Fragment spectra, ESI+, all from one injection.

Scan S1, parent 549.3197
126.0219: 100 C2H8NO3S+ / 478.2617: 87 C26H40NO5S+ / 496.2722: 60 C26H42NO6S+ / 460.2517: 35 C26H38NO4S+ / 335.2362: 20 / 353.2462: 20 / 159.1160: 16 C12H15+ / 93.0697: 16 C7H9+ / 91.0689: 13 / 95.0855: 12 C7H11+ / 131.0859: 12 C10H11+ / 107.0856: 12 C8H11+ / 81.0699: 10 C6H9+ / 105.0700: 10 C8H9+ / 157.1016: 10 C12H13+ / 175.1127: 10 / 145.1015: 10 C11H13+ / 119.0860: 9 C9H11+
Interpretation: C26H49N2O8S+; most likely C26H45NO8S as [M+NH4]+. No structure assigned. Likely class: Steroids and steroid derivatives. (p = 0.84). Observed at 298 s.
Candidates for C26H45NO8S [M+NH4]+, with the chance of each: 7% CC(CCC(=O)NCCS(=O)(=O)O)C1CCC2(O)C3C(O)CC4CC(O)CC(O)C4(C)C3CCC12C; 4% CC(CCC(=O)NCCS(=O)(=O)O)C1CCC2C3C(O)CC4C(O)C(O)CCC4(C)C3CC(O)C12C; 89% not listed

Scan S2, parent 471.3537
86.0963: 100 C5H12N+ / 227.1754: 27 C12H23N2O2+ / 245.1852: 20 C12H25N2O3+ / 199.1802: 20 C11H23N2O+ / 340.2593: 7 C18H34N3O3+
Interpretation: C24H47N4O5+; most likely C24H46N4O5 as [M+H]+. No structure assigned. (p = 0.99). Observed at 299 s.

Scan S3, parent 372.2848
86.0963: 100 C5H12N+ / 199.1803: 22 C11H23N2O+ / 227.1750: 15 C12H23N2O2+ / 146.1175: 14 C7H16NO2+ / 259.2012: 6 C13H27N2O3+
Interpretation: C19H38N3O4+; most likely C19H37N3O4 as [M+H]+. No structure assigned. (p = 0.99). Observed at 301 s.

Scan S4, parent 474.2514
132.0114: 100 C4H6NO2S+ / 148.0426: 70 C5H10NO2S+ / 86.0963: 65 C5H12N+ / 86.0058: 37 C3H4NS+ / 438.2328: 27 / 456.2426: 17 C23H38NO6S+ / 102.0374: 16 C4H8NS+ / 99.0806: 15 C6H11O+ / 187.1441: 14 / 91.0543: 14 C7H7+ / 131.0161: 14 C5H7O2S+ / 85.0108: 13 C4H5S+ / 259.2022: 13 / 157.1014: 11 C12H13+ / 71.0858: 11 C5H11+ / 93.0702: 11 C7H9+ / 58.9953: 11 C2H3S+ / 291.1960: 10 C18H27O3+
Interpretation: Composition C23H40NO7S+; not identified further. (p = 0.95). Observed at 303 s.

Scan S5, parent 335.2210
101.0596: 100 C5H9O2+ / 55.0544: 95 C4H7+ / 83.0490: 72 C5H7O+ / 111.0440: 67 C6H7O2+ / 129.0544: 52 C6H9O3+ / 81.0334: 30 / 147.0799: 29 C10H11O+ / 79.0541: 27 C6H7+ / 181.0864: 25 C10H13O3+ / 121.0648: 25 C8H9O+ / 317.2114: 22 C20H29O3+ / 147.0652: 21 C6H11O4+ / 119.0853: 19 C9H11+ / 189.1636: 18 / 191.1428: 17 / 117.0699: 17 C9H9+ / 105.0698: 16 C8H9+ / 59.0493: 16
Interpretation: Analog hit: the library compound | CCC=CCC(O)C=CC1C(O)CC2OC(=CCCCC(=O)O)CC21 | [M+H]+ | delta -15.9949 | -O. So [M+H]+ of C20H30O4. Treat the relationship as a lead only. Observed at 307 s.

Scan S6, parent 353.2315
101.0596: 100 C5H9O2+ / 111.0439: 95 C6H7O2+ / 55.0544: 89 C4H7+ / 83.0490: 73 C5H7O+ / 129.0546: 52 C6H9O3+ / 317.2100: 40 C20H29O3+ / 189.1640: 32 C14H21+ / 119.0855: 28 C9H11+ / 93.0697: 27 C7H9+ / 181.0863: 24 C10H13O3+ / 67.0542: 24 C5H7+ / 147.0645: 22 C6H11O4+ / 71.0855: 20 C5H11+ / 157.1008: 20 C12H13+ / 91.0663: 20 / 81.0699: 19 C6H9+ / 335.2208: 17 C20H31O4+ / 59.0493: 16 C3H7O+
Interpretation: Composition C20H33O5+; not identified further. (p = 1.00). Observed at 310 s.

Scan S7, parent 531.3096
496.2721: 100 C26H42NO6S+ / 126.0219: 97 C2H8NO3S+ / 478.2610: 49 C26H40NO5S+ / 460.2509: 19 C26H38NO4S+ / 159.1165: 19 C12H15+ / 335.2360: 19 / 95.0855: 17 C7H11+ / 93.0697: 17 C7H9+ / 107.0853: 14 C8H11+ / 157.1014: 13 / 131.0858: 13 C10H11+ / 119.0854: 13 C9H11+ / 353.2454: 12 C16H37N2O4S+ / 145.1010: 11 C11H13+ / 105.0698: 11 C8H9+ / 371.2572: 9 C24H35O3+ / 121.1013: 9 C9H13+ / 81.0697: 9 C6H9+
Interpretation: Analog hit: a known compound | CC(CCC(=O)O)C1CCC2C3C(O)CC4CC(NCCS(=O)(=O)O)CCC4(C)C3CCC12C | [M+NH4]+ | delta +13.9793 | +O -H2. That gives C26H43NO7S ([M+NH4]+). The link is tentative. Observed at 310 s.

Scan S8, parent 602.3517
373.2733: 100 C24H37O3+ / 355.2625: 94 / 391.2835: 56 C24H39O4+ / 159.1168: 28 C12H15+ / 70.0651: 28 / 229.1544: 24 / 337.2517: 24 / 81.0698: 19 C6H9+ / 145.1010: 16 C11H13+ / 86.0963: 15 / 147.1166: 14 C11H15+ / 105.0698: 13 C8H9+ / 161.1321: 13 C12H17+ / 95.0855: 13 C7H11+ / 120.0804: 13 / 133.1011: 11 C10H13+ / 109.1010: 11 C8H13+ / 107.0855: 11 C8H11+
Interpretation: Composition C30H52NO11+; not identified further. Likely class: Steroids and steroid derivatives. (p = 0.99). Observed at 313 s.

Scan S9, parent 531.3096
126.0218: 100 C2H8NO3S+ / 496.2723: 94 C26H42NO6S+ / 478.2595: 36 / 335.2371: 18 / 353.2466: 15 / 124.0426: 11 C3H10NO2S+ / 95.0855: 11 C7H11+ / 371.2587: 9 C24H35O3+ / 119.0854: 9 C9H11+ / 159.1164: 8 C12H15+ / 157.1013: 8 C12H13+ / 93.0698: 7 C7H9+ / 81.0697: 7 C6H9+ / 460.2503: 7 C26H38NO4S+ / 85.0648: 7 C5H9O+ / 105.0698: 7 C8H9+ / 107.0854: 7 C8H11+ / 143.0860: 6 C11H11+
Interpretation: C26H47N2O7S+; most likely C26H43NO7S as [M+NH4]+. No structure assigned. Likely class: Steroids and steroid derivatives. (p = 0.96). Observed at 317 s.
Candidates for C26H43NO7S [M+NH4]+, with the chance of each: 17% 7-oxo-taurodeoxycholate, CC(CCC(=O)NCCS(=O)(=O)O)C1CCC2C3C(=O)CC4CC(O)CCC4(C)C3CC(O)C12C; 9% CC(CCC(=O)NCCS(=O)(=O)O)C1CCC2C3C(=O)C(O)C4CC(O)CCC4(C)C3CCC12C (in silico); 74% not listed

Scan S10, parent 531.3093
126.0219: 100 C2H8NO3S+ / 496.2720: 71 C26H42NO6S+ / 124.0427: 28 / 478.2602: 25 C26H40NO5S+ / 335.2361: 17 / 353.2451: 16 / 95.0854: 11 C7H11+ / 460.2498: 10 C26H38NO4S+ / 105.0696: 10 C8H9+ / 159.1163: 10 C12H15+ / 67.0542: 9 / 478.3070: 9 / 145.1009: 9 C11H13+ / 85.0648: 9 / 93.0698: 8 C7H9+ / 147.1171: 8 C11H15+ / 157.1010: 8 / 371.2578: 8 C24H35O3+
Interpretation: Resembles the [M+NH4]+ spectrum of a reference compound (CC(CCC(=O)O)C1CCC2C3C(O)CC4CC(NCCS(=O)(=O)O)CCC4(C)C3CCC12C, m/z 517.3306); the precursor differs by +O -H2. So [M+NH4]+ of C26H43NO7S. Treat the relationship as a lead only. Observed at 320 s.

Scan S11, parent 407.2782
371.2570: 100 C24H35O3+ / 255.2104: 79 / 353.2466: 57 C24H33O2+ / 253.1943: 48 / 145.1012: 33 C11H13+ / 159.1168: 31 C12H15+ / 147.1167: 26 C11H15+ / 389.2679: 24 C24H37O4+ / 105.0697: 24 C8H9+ / 107.0853: 23 C8H11+ / 81.0698: 19 C6H9+ / 119.0854: 19 C9H11+ / 283.2416: 18 / 95.0854: 17 C7H11+ / 143.0854: 17 C11H11+ / 173.1324: 17 C13H17+ / 161.1322: 17 C12H17+ / 157.1012: 16 C12H13+
Interpretation: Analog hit: cholic acid | CC(CCC(=O)O)C1CCC2C3C(O)CC4CC(O)CCC4(C)C3CC(O)C12C | [M+H-H2O]+ | delta +15.9949 | +O. Ion formula C24H39O5+. The link is tentative. Observed at 328 s.

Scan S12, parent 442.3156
371.2571: 100 C24H35O3+ / 389.2677: 76 C24H37O4+ / 255.2102: 51 / 353.2465: 43 C24H33O2+ / 253.1945: 30 / 407.2784: 27 C24H39O5+ / 145.1011: 20 C11H13+ / 159.1168: 18 C12H15+ / 107.0855: 15 C8H11+ / 147.1168: 13 C11H15+ / 105.0697: 13 C8H9+ / 119.0857: 11 C9H11+ / 157.1011: 11 C12H13+ / 81.0697: 11 C6H9+ / 283.2412: 11 C21H31+ / 213.1632: 10 C16H21+ / 143.0852: 10 C11H11+ / 95.0855: 10 C7H11+
Interpretation: C24H44NO6+; most likely C24H40O6 as [M+NH4]+. No structure assigned. Likely class: Steroids and steroid derivatives. (p = 0.96). Observed at 329 s.
Candidates for C24H40O6 [M+NH4]+, with the chance of each: 5% 1b,3a,7b-Trihydroxy-5b-cholanoic acid, CC12CCC3C(C(O)CC4CC(O)CC(O)C43C)C1CCC2C(O)CCCC(=O)O; 4% CC(CC(O)C(=O)O)C1CC(O)C2C3C(O)CC4CC(O)CCC4(C)C3CCC12C; 3% CC(C(O)CC(=O)O)C1CCC2C3C(O)CC4CC(O)CCC4(C)C3CC(O)C12C; 88% not listed

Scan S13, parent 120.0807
120.0806: 100 C8H10N+ (precursor) / 103.0540: 32 C8H7+ / 93.0699: 8 C7H9+ / 91.0546: 4 C7H7+ / 96.8753: 3
Interpretation: Composition C8H10N+; not identified further. (p = 1.00). Observed at 335 s.

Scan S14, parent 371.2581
371.2570: 100 C24H35O3+ (precursor) / 353.2459: 88 C24H33O2+ / 159.1165: 22 C12H15+ / 105.0696: 22 C8H9+ / 91.0640: 21 / 95.0854: 18 C7H11+ / 133.1010: 17 C10H13+ / 145.1010: 16 C11H13+ / 157.1010: 16 C12H13+ / 185.1326: 15 C14H17+ / 93.0699: 15 C7H9+ / 81.0697: 14 C6H9+ / 119.0860: 13 C9H11+ / 107.0853: 13 C8H11+ / 143.0854: 12 C11H11+ / 131.0853: 12 C10H11+ / 171.1166: 12 C13H15+ / 299.1992: 12 C20H27O2+
Interpretation: Composition C24H35O3+; not identified further. Likely class: Steroids and steroid derivatives. (p = 0.99). Observed at 337 s.

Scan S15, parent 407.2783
255.2101: 100 / 371.2583: 83 C24H35O3+ / 353.2468: 79 C24H33O2+ / 253.1942: 43 / 95.0852: 36 C7H11+ / 93.0699: 33 C7H9+ / 159.1167: 30 C12H15+ / 105.0699: 30 C8H9+ / 173.1326: 29 C13H17+ / 119.0856: 26 C9H11+ / 107.0853: 26 C8H11+ / 145.1013: 25 C11H13+ / 143.0853: 25 C11H11+ / 389.2670: 23 C24H37O4+ / 121.1010: 23 C9H13+ / 81.0698: 22 C6H9+ / 157.1011: 21 C12H13+ / 161.1323: 20 C12H17+
Interpretation: Level 3: related to the [M+H-H2O]+ ion of cholic acid, CC(CCC(=O)O)C1CCC2C3C(O)CC4CC(O)CCC4(C)C3CC(O)C12C, with +O (+15.9949 Da). Ion formula C24H39O5+. The formula is firmer than the structure. Observed at 339 s.

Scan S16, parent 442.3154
371.2571: 100 C24H35O3+ / 255.2103: 81 / 389.2673: 57 C24H37O4+ / 353.2465: 51 C24H33O2+ / 253.1942: 30 / 283.2414: 22 C21H31+ / 145.1011: 21 C11H13+ / 159.1165: 18 C12H15+ / 107.0853: 18 C8H11+ / 93.0698: 16 C7H9+ / 173.1322: 14 C13H17+ / 213.1636: 14 C16H21+ / 119.0854: 14 C9H11+ / 105.0697: 14 C8H9+ / 81.0698: 14 C6H9+ / 95.0853: 13 C7H11+ / 407.2776: 13 C24H39O5+ / 147.1168: 13 C11H15+
Interpretation: C24H44NO6+; most likely C24H40O6 as [M+NH4]+. No structure assigned. Likely class: Steroids and steroid derivatives. (p = 0.96). Observed at 340 s.
Candidates for C24H40O6 [M+NH4]+, with the chance of each: 5% 1b,3a,7b-Trihydroxy-5b-cholanoic acid, CC12CCC3C(C(O)CC4CC(O)CC(O)C43C)C1CCC2C(O)CCCC(=O)O; 4% CC(CC(O)C(=O)O)C1CC(O)C2C3C(O)CC4CC(O)CCC4(C)C3CCC12C; 3% CC(C(O)CC(=O)O)C1CCC2C3C(O)CC4CC(O)CCC4(C)C3CC(O)C12C; 88% not listed

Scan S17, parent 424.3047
353.2465: 100 C24H33O2+ / 371.2581: 63 C24H35O3+ / 91.0688: 28 / 91.0622: 26 / 271.1688: 12 / 389.2680: 12 C24H37O4+ / 253.1943: 10 / 131.0850: 10 C10H11+ / 157.0994: 10 / 199.1484: 9 C15H19+ / 211.1483: 9 C16H19+ / 159.1161: 9 C12H15+ / 107.0858: 9 C8H11+ / 105.0697: 9 C8H9+ / 243.1371: 8 / 183.1170: 8 C14H15+ / 95.0857: 7 C7H11+ / 93.0700: 7 C7H9+
Interpretation: Composition C24H42NO5+; not identified further. Likely class: Steroids and steroid derivatives. (p = 0.99). Observed at 343 s.

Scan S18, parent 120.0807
120.0807: 100 C8H10N+ (precursor) / 103.0541: 34 C8H7+ / 91.0673: 21 / 93.0696: 10 C7H9+ / 91.0610: 5 / 56.0495: 3 C3H6N+ / 99.9715: 3 / 51.9880: 2
Interpretation: Composition C8H10N+; not identified further. Possibly formed in the source. (p = 1.00). Observed at 345 s.

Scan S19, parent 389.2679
353.2477: 100 C24H33O2+ / 335.2361: 51 C24H31O+ / 371.2568: 44 C24H35O3+ / 307.2422: 41 C23H31+ / 243.1384: 41 C16H19O2+ / 105.0698: 22 C8H9+ / 197.1319: 21 C15H17+ / 145.1006: 20 C11H13+ / 95.0854: 19 C7H11+ / 81.0699: 18 C6H9+ / 389.2683: 18 C24H37O4+ (precursor) / 119.0860: 17 C9H11+ / 107.0854: 15 C8H11+ / 245.1530: 15 C16H21O2+ / 317.2264: 15 C24H29+ / 93.0698: 15 C7H9+ / 159.1171: 14 C12H15+ / 143.0856: 13 C11H11+
Interpretation: Composition C24H37O4+; not identified further. Likely class: Steroids and steroid derivatives. (p = 1.00). Observed at 349 s.

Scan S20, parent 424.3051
353.2473: 100 C24H33O2+ / 389.2673: 67 C24H37O4+ / 371.2570: 57 C24H35O3+ / 243.1372: 32 / 407.2785: 32 C24H39O5+ / 307.2412: 30 C23H31+ / 335.2365: 19 C24H31O+ / 145.1015: 19 C11H13+ / 213.1637: 15 C16H21+ / 197.1319: 14 C15H17+ / 107.0855: 12 C8H11+ / 147.1165: 12 C11H15+ / 159.1168: 12 C12H15+ / 119.0855: 10 C9H11+ / 271.1695: 10 / 245.1532: 9 / 157.1010: 9 C12H13+ / 199.1473: 9 C15H19+
Interpretation: Composition C24H42NO5+; not identified further. Likely class: Steroids and steroid derivatives. (p = 1.00). Observed at 351 s.

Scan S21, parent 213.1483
81.0698: 100 C6H9+ / 67.0542: 86 C5H7+ / 93.0698: 76 C7H9+ / 149.1322: 55 C11H17+ / 79.0542: 50 C6H7+ / 107.0856: 41 C8H11+ / 195.1377: 35 C12H19O2+ / 95.0853: 34 C7H11+ / 133.1010: 31 C10H13+ / 83.0853: 27 C6H11+ / 97.0646: 27 C6H9O+ / 159.1169: 26 C12H15+ / 88.0754: 25 / 121.1009: 23 C9H13+ / 91.0541: 22 C7H7+ / 55.0544: 21 C4H7+ / 69.0699: 20 C5H9+ / 135.1167: 20 C10H15+
Interpretation: Composition C12H21O3+; not identified further. (p = 1.00). Observed at 351 s.

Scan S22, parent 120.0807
120.0807: 100 C8H10N+ (precursor) / 103.0541: 38 C8H7+ / 91.0636: 13 / 93.0701: 10 C7H9+ / 95.0491: 4 / 116.9699: 4 / 57.0773: 3
Interpretation: Composition C8H10N+; not identified further. (p = 1.00). Observed at 355 s.

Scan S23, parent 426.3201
355.2621: 100 C24H35O2+ / 373.2731: 65 C24H37O3+ / 95.0855: 11 C7H11+ / 133.1011: 11 C10H13+ / 145.1011: 10 C11H13+ / 93.0698: 10 C7H9+ / 105.0697: 9 C8H9+ / 107.0853: 9 C8H11+ / 81.0697: 9 C6H9+ / 159.1176: 8 C12H15+ / 131.0846: 8 C10H11+ / 185.1319: 8 C14H17+ / 119.0853: 8 C9H11+ / 355.3051: 7 / 213.1630: 7 C16H21+ / 227.1793: 7 C17H23+ / 199.1475: 7 C15H19+ / 337.2531: 7 C24H33O+
Interpretation: Neutral formula C24H40O5 ([M+NH4]+); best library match cholic acid, SMILES CC(CCC(=O)O)C1CCC2C3C(O)CC4CC(O)CCC4(C)C3CC(O)C12C. Compound class: Lipids and lipid-like molecules / Steroids and steroid derivatives. Observed at 355 s.

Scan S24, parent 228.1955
95.0854: 100 C7H11+ / 119.9751: 98 / 118.9672: 80 / 163.9647: 76 / 175.1481: 52 C13H19+ / 81.0697: 51 C6H9+ / 67.0543: 50 C5H7+ / 109.1010: 46 C8H13+ / 83.0853: 32 C6H11+ / 55.0544: 29 C4H7+ / 193.1584: 26 C13H21O+ / 69.0699: 22 C5H9+ / 97.1009: 22 C7H13+ / 91.0656: 21 / 181.9752: 17 / 133.1011: 17 C10H13+ / 228.1949: 17 C13H26NO2+ (precursor) / 93.0696: 13 C7H9+
Interpretation: Composition C13H26NO2+; not identified further. (p = 0.99). Observed at 357 s.

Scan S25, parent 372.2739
91.0541: 100 C7H7+ / 117.0698: 79 C9H9+ / 133.1010: 61 C10H13+ / 161.0959: 61 C11H13O+ / 301.2160: 42 C20H29O2+ / 105.0697: 42 C8H9+ / 131.0853: 37 C10H11+ / 79.0541: 36 C6H7+ / 119.0854: 36 C9H11+ / 67.0542: 34 C5H7+ / 93.0698: 28 C7H9+ / 81.0697: 25 C6H9+ / 179.1063: 20 C11H15O2+ / 143.0853: 19 C11H11+ / 145.1011: 19 C11H13+ / 55.0544: 17 C4H7+ / 107.0854: 17 C8H11+ / 129.0698: 14 C10H9+
Interpretation: C20H38NO5+; most likely C20H34O5 as [M+NH4]+. No structure assigned. Likely class: Fatty Acyls. (p = 0.96). Observed at 357 s.
Candidates for C20H34O5 [M+NH4]+, with the chance of each: 36% 13,14-dihydro-15-keto-PGF2alpha (LMFA03010027), CCCCCC(=O)CCC1C(O)CC(O)C1CC=CCCCC(=O)O; 64% not listed

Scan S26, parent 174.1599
129.1021: 100 C6H13N2O+ / 86.0963: 11 C5H12N+ / 174.1601: 10 C8H20N3O+ (precursor) / 103.1228: 8 C5H15N2+ / 58.0652: 7 C3H8N+
Interpretation: Composition C8H20N3O+; not identified further. (p = 1.00). Observed at 358 s.
Candidates for C8H19N3O [M+H]+, with the chance of each: 20% 1-[3-(dimethylamino)propyl]-3-ethylurea, CCNC(=O)NCCCN(C)C; 80% not listed

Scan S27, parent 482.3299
75.0262: 100 C3H7S+ / 92.0528: 26 C3H10NS+ / 446.3078: 19 C27H44NO2S+ / 429.2990: 17 / 367.2983: 10 C26H39O+ / 464.3211: 9 / 91.0634: 8 / 159.1165: 7 C12H15+ / 428.3002: 7 / 411.2875: 6 / 81.0699: 6 C6H9+ / 145.1010: 6 C11H13+ / 161.1322: 5 C12H17+ / 119.0854: 5 C9H11+ / 337.2524: 5 C24H33O+ / 95.0855: 5 C7H11+ / 434.3251: 5 C26H44NO4+ / 147.1169: 4 C11H15+
Interpretation: C27H48NO4S+; most likely C27H47NO4S as [M+H]+. No structure assigned. Likely class: Steroids and steroid derivatives. (p = 0.93). Observed at 359 s.
Candidates for C27H47NO4S [M+H]+, with the chance of each: 45% CSCCNC(=O)CCC(C)C1CCC2C3C(O)CC4CC(O)CCC4(C)C3CC(O)C12C; 14% CSCCNC(=O)CCC(C)C1CCC2C3C(O)C(O)C4CC(O)CCC4(C)C3CCC12C; 3% CSCCNC(=O)CCC(C)C1C(O)CC2C3C(O)CC4CC(O)CCC4(C)C3CCC21C (in silico); 38% not listed

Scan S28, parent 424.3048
353.2466: 100 C24H33O2+ / 371.2571: 90 C24H35O3+ / 389.2673: 16 / 157.1008: 13 C12H13+ / 145.1007: 12 C11H13+ / 159.1167: 10 C12H15+ / 95.0854: 10 C7H11+ / 335.2364: 9 C24H31O+ / 107.0853: 9 C8H11+ / 197.1324: 9 C15H17+ / 93.0698: 8 C7H9+ / 143.0854: 8 C11H11+ / 105.0698: 8 C8H9+ / 185.1323: 8 C14H17+ / 171.1168: 8 C13H15+ / 245.1534: 7 / 424.3047: 7 C24H42NO5+ (precursor) / 183.1162: 7 C14H15+
Interpretation: [M+NH4]+ of C24H38O5. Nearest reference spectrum 3-Dehydrocholic acid, CC(CCC(=O)O)C1CCC2C3C(O)CC4CC(=O)CCC4(C)C3CC(O)C12C; the fit is partial, so an isomer is as likely. Class: Lipids and lipid-like molecules > Steroids and steroid derivatives. Observed at 359 s.

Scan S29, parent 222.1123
222.1122: 100 C12H16NO3+ (precursor) / 58.0653: 55 C3H8N+ / 119.0490: 45 C8H7O+ / 91.0541: 36 C7H7+ / 178.1224: 30 C11H16NO+ / 135.0437: 29 C8H7O2+ / 163.0387: 22 C9H7O3+ / 91.0625: 13 / 118.0411: 13 C8H6O+• / 91.0686: 12 / 107.0490: 11 C7H7O+ / 59.0731: 6 / 198.9772: 6 / 91.8921: 5 / 89.0162: 4
Interpretation: Composition C12H16NO3+; not identified further. (p = 1.00). Observed at 360 s.

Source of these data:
Sample origin: Mus musculus
Instrument: Q Exactive
Sample: material: duodenum; extract: 70% methanol; genotype: Baat knockout
Project: BAAT knockout mouse metabolome
